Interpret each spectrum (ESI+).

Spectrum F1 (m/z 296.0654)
296.0656 28 C8H20KNO6P+ (precursor)
237.9958 2
236.9923 26 C5H11KO6P+ (*CCOP(=O)([O-])OCC(O)CO)
199.9905 5
177.0249 2
169.9859 7
164.9310 10
162.0501 5
150.0138 8
148.0041 2
105.1103 6
104.1070 100 C5H14NO+ choline
86.0965 16 C5H12N+
Annotation: C8H20NO6P, seen as [M+K]+; assigned to Glycero-3-phosphocholine, C[N+](C)(C)CCOP(=O)([O-])OCC(O)CO. Class: Glycerophospholipids. RT = 20 s.
Chance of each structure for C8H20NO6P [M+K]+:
  Glycero-3-phosphocholine, C[N+](C)(C)CCOP(=O)([O-])OCC(O)CO: 0.92
  none of these: 0.08

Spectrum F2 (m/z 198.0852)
198.0853 100 C6H13N3NaO3+ (precursor)
182.0623 3
181.0585 36 C6H10N2NaO3+ loss of NH3
180.0750 4 C6H11N3NaO2+ loss of H2O
164.0316 1
155.0792 19 C5H12N2NaO2+ loss of HNCO
154.0672 5
153.0635 65 C5H10N2NaO2+ loss of CH3NO
139.0563 4
139.0155 2
138.0528 57 C5H9NNaO2+ loss of CH4N2O
137.0687 4 C5H10N2NaO+ loss of CH3NO2
104.0657 3
92.0470 2 C4H7NNa+ loss of C2H6N2O3
86.0964 2
70.0654 3
Annotation: Putatively Citrulline (C6H13N3O3, [M+Na]+): C(N)(CCCNC(N)=O)C(=O)O A positional isomer or stereoisomer could give the same spectrum. Class: Organic acids and derivatives / Carboxylic acids and derivatives. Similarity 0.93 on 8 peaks. RT = 19 s

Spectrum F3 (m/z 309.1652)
309.1646 45 C12H25N2O7+ (precursor)
292.1018 20
291.1539 31 C12H23N2O6+ loss of H2O
274.0897 10
274.0352 30
273.1439 52 C12H21N2O5+ loss of 2 H2O
273.1083 10
256.1175 9 C12H18NO5+ loss of 2 H2O + NH3
237.0866 8
226.1266 12
226.0709 11
226.0143 30
225.1232 69 C11H17N2O3+ loss of CH8O4
225.0895 11
212.1284 8 C11H18NO3+ loss of CH7NO4
208.0608 10
199.9903 19
188.0741 55
181.9795 11
170.0634 37
164.9310 15
164.0294 9
148.0605 8
147.1129 21 C6H15N2O2+ loss of C6H10O5
130.0864 43 C6H12NO2+ loss of C6H13NO5
130.0500 14
128.0707 88 C6H10NO2+ loss of C6H15NO5
122.0713 27
111.0441 9 C6H7O2+ loss of C6H18N2O5
110.0601 16 C6H8NO+ loss of C6H17NO6
97.0284 10
96.0443 8 C5H6NO+
86.0965 10 C5H12N+
84.0808 100 C5H10N+
82.0652 8 C5H8N+
81.0336 18 C5H5O+
Annotation: Formula C12H24N2O7, ion [M+H]+. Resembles fructosyl-lysine (NC(CCCCNCC(=O)C(O)C(O)C(O)CO)C(=O)O) but not peak for peak; possibly an isomer. (Organic acids and derivatives > Carboxylic acids and derivatives). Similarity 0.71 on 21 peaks. RT = 21 s

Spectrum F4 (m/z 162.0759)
162.0761 18 C6H12NO4+ (precursor)
156.9747 27
156.0766 11
151.0451 6
146.0813 9
145.0497 10 C6H9O4+ loss of NH3
144.0656 15 C6H10NO3+ loss of H2O
135.0321 13
134.0359 10
133.0347 18
130.0501 28 C5H8NO3+ loss of CH4O
128.0708 9
116.9860 6
116.0707 71 C5H10NO2+ loss of CH2O2
110.0714 10
106.0499 31 C3H8NO3+ loss of C3H4O
103.0390 28 C4H7O3+ loss of C2H5NO
102.9703 7
102.0913 7
102.0550 42 C4H8NO2+ loss of C2H4O2
98.0600 12 C5H8NO+ loss of CH2O2 + H2O
97.0284 13 C5H5O2+ loss of CH7NO2
90.0549 8 C3H8NO2+ loss of C3H4O2
85.0285 23 C4H5O2+ loss of C2H7NO2
84.9597 24
84.0808 17 C5H10N+ loss of CH2O4
84.0445 100 C4H6NO+ loss of C2H6O3
82.0653 7 C5H8N+ loss of CH4O4
73.0286 10 C3H5O2+ loss of C3H7NO2
70.0654 17 C4H8N+ loss of C2H4O4
69.0338 8 C4H5O+ loss of C2H7NO3
61.0288 8 C2H5O2+ loss of C4H7NO2
60.0812 20 C3H10N+ loss of C3H2O4
60.0448 29 C2H6NO+ loss of C4H6O3
56.9652 13
56.0499 11 C3H6N+ loss of C3H6O4
Annotation: C6H12NO4+; most likely C6H11NO4 as [M+H]+. No structure assigned. RT = 22 s.
Chance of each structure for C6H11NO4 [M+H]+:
  Glutamic acid gamma methyl ester, COC(=O)CCC(N)C(=O)O: 0.11
  Aminoadipate, NC(CCCC(=O)O)C(=O)O: 0.06
  none of these: 0.83

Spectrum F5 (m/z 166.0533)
166.0533 10 C5H12NO3S+ (precursor)
149.0267 14 C5H9O3S+ loss of NH3
102.0550 18 C4H8NO2+ (*CCC(N)C(=O)O)
84.9597 4
75.0265 24
74.0602 2 C3H8NO+ loss of C2H4O2S
74.0239 100 C2H4NO2+ loss of C3H8OS
56.0499 21 C3H6N+ loss of C2H6O3S
Annotation: Neutral formula C5H11NO3S ([M+H]+); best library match Methionine sulfoxide, SMILES CS(=O)CCC(N)C(=O)O. Class: Organic acids and derivatives / Carboxylic acids and derivatives. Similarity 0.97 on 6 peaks. RT = 19 s

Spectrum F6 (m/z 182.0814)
182.0813 3 C9H12NO3+ (precursor)
166.0581 6
165.0546 40 C9H9O3+ loss of NH3
148.0476 2
147.0441 19 C9H7O2+ loss of H2O + NH3
144.0697 3
137.0794 12
136.0759 100 C8H10NO+ loss of CH2O2
124.0475 4
123.0441 39 C7H7O2+ loss of C2H5NO
120.0525 2
119.0493 24 C8H7O+ loss of CH5NO2
104.1069 2
95.0491 3 C6H7O+ loss of C3H5NO2
91.0542 8 C7H7+ loss of C2H5NO3
73.0286 2
56.0499 3
Annotation: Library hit: Tyrosine; C9H11NO3; [M+H]+; NC(Cc1ccc(O)cc1)C(=O)O. Belongs to Carboxylic acids and derivatives. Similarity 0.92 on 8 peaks. RT = 20 s

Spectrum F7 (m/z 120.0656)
120.0656 7 C4H10NO3+ (precursor)
102.0550 26 C4H8NO2+ loss of H2O
84.0445 4
75.0635 4
74.0602 100 C3H8NO+ loss of CH2O2
73.0843 3
57.0533 2
57.0339 3
56.0499 51 C3H6N+ loss of CH2O2 + H2O
Annotation: C4H10NO3+; most likely C4H9NO3 as [M+H]+. No structure assigned. Class: Carboxylic acids and derivatives. RT = 18 s.
Chance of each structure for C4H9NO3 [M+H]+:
  threonine, CC(O)C(N)C(=O)O: 0.16
  none of these: 0.84

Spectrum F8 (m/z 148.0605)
148.0605 6 C5H10NO4+ (precursor)
131.0899 3
131.0535 3
130.0864 27
130.0500 31 C5H8NO3+ loss of H2O
120.0114 2
102.0549 29 C4H8NO2+ loss of CH2O2
88.0393 3
85.0841 6
85.0477 6
85.0284 2
84.0808 69
84.0444 100 C4H6NO+ loss of CH2O2 + H2O
74.0061 2
56.0499 3
Annotation: C5H9NO4, seen as [M+H]+; assigned to glutamic acid, NC(CCC(=O)O)C(=O)O. Class: Carboxylic acids and derivatives. RT = 18 s.
Chance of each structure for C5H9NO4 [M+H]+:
  glutamic acid, NC(CCC(=O)O)C(=O)O: 0.98
  none of these: 0.02

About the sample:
Source: Mus musculus
MS platform: Q-Exactive
Study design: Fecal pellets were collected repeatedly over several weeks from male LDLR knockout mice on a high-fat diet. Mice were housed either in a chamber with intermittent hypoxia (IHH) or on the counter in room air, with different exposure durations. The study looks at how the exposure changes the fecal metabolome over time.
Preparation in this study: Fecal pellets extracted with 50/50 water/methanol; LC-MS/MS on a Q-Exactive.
Extract: 50/50 water/methanol
Latitude and longitude as deposited: 32.84 N, 117.26 W
Cage: 1
Material: feces
Genotype: LDLR knockout
Setting: In chamber
Medium: high-fat diet
Treatment: intermittent hypoxia (IHH)
Time: collection 12
Dose: 8 weeks
Project: Mouse Fecal Metabolites
Tags: Mouse, Fecal, Feces
Repository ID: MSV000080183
